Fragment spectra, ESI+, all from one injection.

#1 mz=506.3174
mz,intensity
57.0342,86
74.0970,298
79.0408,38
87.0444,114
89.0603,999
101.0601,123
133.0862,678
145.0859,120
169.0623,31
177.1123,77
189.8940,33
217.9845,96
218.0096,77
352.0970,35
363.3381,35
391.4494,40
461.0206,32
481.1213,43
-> The ion is C21H48NO12+. Retention time: 186 s.

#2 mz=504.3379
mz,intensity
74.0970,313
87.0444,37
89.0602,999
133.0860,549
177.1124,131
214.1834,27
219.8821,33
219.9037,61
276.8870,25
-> The ion is C22H50NO11+. Class: Organooxygen compounds. Retention time: 200 s.

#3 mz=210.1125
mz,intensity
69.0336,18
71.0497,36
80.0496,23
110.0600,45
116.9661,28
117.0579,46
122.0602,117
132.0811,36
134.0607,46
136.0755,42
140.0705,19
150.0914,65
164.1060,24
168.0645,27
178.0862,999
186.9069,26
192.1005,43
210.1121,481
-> Ion C11H16NO3+, likely [M+H]+ of C11H15NO3; structure open. Retention time: 164 s.

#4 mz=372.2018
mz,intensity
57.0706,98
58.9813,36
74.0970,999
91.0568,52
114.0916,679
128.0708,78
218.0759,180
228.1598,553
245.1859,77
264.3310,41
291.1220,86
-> The ion is C18H30NO7+. Another ion of the same compound would help confirm this. Retention time: 193 s.

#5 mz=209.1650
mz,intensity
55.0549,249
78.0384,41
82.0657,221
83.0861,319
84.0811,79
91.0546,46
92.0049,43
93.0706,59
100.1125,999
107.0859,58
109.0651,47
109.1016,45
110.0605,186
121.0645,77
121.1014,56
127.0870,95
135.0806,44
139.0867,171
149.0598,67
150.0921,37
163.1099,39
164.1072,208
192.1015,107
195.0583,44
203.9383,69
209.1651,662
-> The ion is C12H21N2O+. Retention time: 133 s.

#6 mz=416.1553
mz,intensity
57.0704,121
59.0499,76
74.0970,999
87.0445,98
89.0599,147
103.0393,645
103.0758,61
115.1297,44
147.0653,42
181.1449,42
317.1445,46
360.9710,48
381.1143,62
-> Tentative composition C18H26NO10+. Retention time: 180 s.

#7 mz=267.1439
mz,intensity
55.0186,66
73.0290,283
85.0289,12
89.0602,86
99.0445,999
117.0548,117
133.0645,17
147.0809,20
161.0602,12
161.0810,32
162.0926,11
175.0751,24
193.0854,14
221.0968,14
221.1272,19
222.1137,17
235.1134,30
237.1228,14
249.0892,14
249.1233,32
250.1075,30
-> Ion C11H23O7+, likely [M+H]+ of C11H22O7; structure open. Retention time: 133 s.
Structure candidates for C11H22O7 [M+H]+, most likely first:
O=C(O)CCOCCOCCOCCOCCO (in silico) 4%
O=C(CCO)OCCOCCOCCOCCO (in silico) 3%
O=C(CCOCCO)OCCOCCOCCO (in silico) 3%
none of these 90%

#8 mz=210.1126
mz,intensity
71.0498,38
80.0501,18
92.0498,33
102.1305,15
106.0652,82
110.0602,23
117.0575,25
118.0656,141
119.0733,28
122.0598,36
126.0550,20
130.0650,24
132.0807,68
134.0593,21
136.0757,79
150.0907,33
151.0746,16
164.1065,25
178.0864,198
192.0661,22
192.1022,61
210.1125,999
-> Ion C11H16NO3+, likely [M+H]+ of C11H15NO3; structure open. Retention time: 184 s.
Structure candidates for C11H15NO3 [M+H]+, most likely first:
methyl 5-(1-oxidopyridin-1-ium-3-yl)pentanoate, COC(=O)CCCCc1ccc[n+]([O-])c1 30%
none of these 70%

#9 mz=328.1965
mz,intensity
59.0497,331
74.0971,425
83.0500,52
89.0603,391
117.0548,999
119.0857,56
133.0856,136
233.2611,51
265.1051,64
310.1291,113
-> The ion is C13H30NO8+. Retention time: 179 s.

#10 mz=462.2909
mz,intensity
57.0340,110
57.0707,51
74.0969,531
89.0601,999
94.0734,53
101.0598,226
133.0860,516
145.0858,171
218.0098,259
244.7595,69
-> The ion is C19H44NO11+. Class: Glycerolipids. Retention time: 170 s.

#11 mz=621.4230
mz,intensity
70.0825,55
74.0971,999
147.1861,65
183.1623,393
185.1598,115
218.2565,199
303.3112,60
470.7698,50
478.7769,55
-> No confident match or formula. Retention time: 186 s.

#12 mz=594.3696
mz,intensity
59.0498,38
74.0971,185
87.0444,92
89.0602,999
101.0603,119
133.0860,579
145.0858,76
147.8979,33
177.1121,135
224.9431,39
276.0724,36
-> Ion C25H56NO14+, likely [M+NH4]+ of C25H52O14; structure open. Retention time: 209 s.
Structure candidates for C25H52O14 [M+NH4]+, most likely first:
OCCOCCOCCOCCOCCOCCOCC(O)COCCOCCOCCOCCOCCO (in silico) 7%
OCCOCCOCCOCCOCCOCCOCCOCCOCCOCCOCCOCC(O)CO (in silico) 5%
COC(O)COCCOCCOCCOCCOCCOCCOCCOCCOCCOCCOCCO 4%
OCCOCCOCCOCCOCCOCCOCCOCC(O)COCCOCCOCCOCCO (in silico) 3%
none of these 81%

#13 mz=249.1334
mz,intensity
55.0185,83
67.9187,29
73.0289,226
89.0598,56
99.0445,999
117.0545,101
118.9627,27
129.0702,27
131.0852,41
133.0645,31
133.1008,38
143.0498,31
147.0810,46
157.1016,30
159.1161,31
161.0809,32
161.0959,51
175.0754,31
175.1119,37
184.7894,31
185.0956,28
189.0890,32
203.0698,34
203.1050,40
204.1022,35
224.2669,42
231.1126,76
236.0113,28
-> The ion is C11H21O6+. Retention time: 134 s.
Structure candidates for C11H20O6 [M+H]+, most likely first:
2-[2-[2-(2-hydroxyethoxy)ethoxy]ethoxy]ethyl prop-2-enoate, C=CC(=O)OCCOCCOCCOCCO 23%
O=C1CCOCCOCCOCCOCCO1 (in silico) 4%
none of these 73%

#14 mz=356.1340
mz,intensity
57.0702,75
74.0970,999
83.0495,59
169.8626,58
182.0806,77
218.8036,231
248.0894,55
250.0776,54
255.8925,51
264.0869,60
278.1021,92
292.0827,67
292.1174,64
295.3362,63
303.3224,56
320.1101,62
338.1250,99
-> The ion is C16H22NO8+. Retention time: 150 s.

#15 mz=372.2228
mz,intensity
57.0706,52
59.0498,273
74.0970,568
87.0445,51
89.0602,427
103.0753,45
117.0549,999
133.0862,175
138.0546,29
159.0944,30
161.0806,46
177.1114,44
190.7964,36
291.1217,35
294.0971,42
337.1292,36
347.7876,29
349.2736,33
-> The ion is C15H34NO9+. Retention time: 199 s.

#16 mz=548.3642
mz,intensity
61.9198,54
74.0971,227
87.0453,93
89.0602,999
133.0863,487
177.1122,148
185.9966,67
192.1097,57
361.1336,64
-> The ion is C24H54NO12+. Retention time: 213 s.

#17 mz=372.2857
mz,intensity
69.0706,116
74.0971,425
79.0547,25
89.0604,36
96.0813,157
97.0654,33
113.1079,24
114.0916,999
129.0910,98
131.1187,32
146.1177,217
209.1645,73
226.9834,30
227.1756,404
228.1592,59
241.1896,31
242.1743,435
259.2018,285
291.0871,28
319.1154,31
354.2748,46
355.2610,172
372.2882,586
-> Ion C19H38N3O4+, likely [M+H]+ of C19H37N3O4; structure open. Retention time: 182 s.
Structure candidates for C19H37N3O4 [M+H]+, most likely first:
COC(=O)CCCCCNC(=O)CCCCCNC(=O)CCCCCN (in silico) 17%
none of these 83%

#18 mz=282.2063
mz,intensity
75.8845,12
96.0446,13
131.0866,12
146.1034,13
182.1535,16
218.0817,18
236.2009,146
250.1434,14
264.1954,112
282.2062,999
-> The ion is C16H28NO3+. Retention time: 157 s.

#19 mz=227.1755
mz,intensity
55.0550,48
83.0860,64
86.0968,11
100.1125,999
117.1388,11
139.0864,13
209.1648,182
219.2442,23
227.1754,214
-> The ion is C12H23N2O2+. Retention time: 135 s.

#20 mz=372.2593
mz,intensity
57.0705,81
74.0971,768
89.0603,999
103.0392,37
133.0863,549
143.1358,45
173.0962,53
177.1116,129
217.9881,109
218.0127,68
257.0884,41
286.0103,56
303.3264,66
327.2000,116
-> The ion is C16H38NO8+. Class: Organooxygen compounds. Retention time: 147 s.

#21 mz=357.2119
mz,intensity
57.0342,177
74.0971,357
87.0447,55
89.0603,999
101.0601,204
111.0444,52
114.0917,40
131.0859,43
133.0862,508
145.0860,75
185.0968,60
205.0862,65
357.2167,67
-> Ion C15H33O9+, likely [M+H]+ of C15H32O9; structure open. Retention time: 139 s.
Structure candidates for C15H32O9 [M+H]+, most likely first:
1,3-bis[2-[2-(2-hydroxyethoxy)ethoxy]ethoxy]propan-2-ol, OCCOCCOCCOCC(O)COCCOCCOCCO 16%
none of these 84%

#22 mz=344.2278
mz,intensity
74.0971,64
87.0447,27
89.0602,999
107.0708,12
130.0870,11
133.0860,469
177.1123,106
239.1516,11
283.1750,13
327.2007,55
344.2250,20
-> heptaethylene glycol, OCCOCCOCCOCCOCCOCCOCCO; C14H30O8, [M+NH4]+. No standard was run. Class: Organooxygen compounds. Retention time: 152 s.
Structure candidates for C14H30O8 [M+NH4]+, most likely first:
heptaethylene glycol, OCCOCCOCCOCCOCCOCCOCCO 96%
none of these 4%

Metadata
Source given for the study: environmental samples
Mass spectrometer: Q Exactive HF
Preparation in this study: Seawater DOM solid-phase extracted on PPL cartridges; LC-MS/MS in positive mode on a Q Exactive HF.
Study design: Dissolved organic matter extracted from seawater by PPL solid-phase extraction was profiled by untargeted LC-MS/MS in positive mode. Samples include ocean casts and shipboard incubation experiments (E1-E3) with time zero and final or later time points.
Setting: incubation experiment E3
Material: seawater dissolved organic matter
Extract: PPL solid-phase extraction
Method: LC-MS/MS positive mode, Q Exactive HF
Data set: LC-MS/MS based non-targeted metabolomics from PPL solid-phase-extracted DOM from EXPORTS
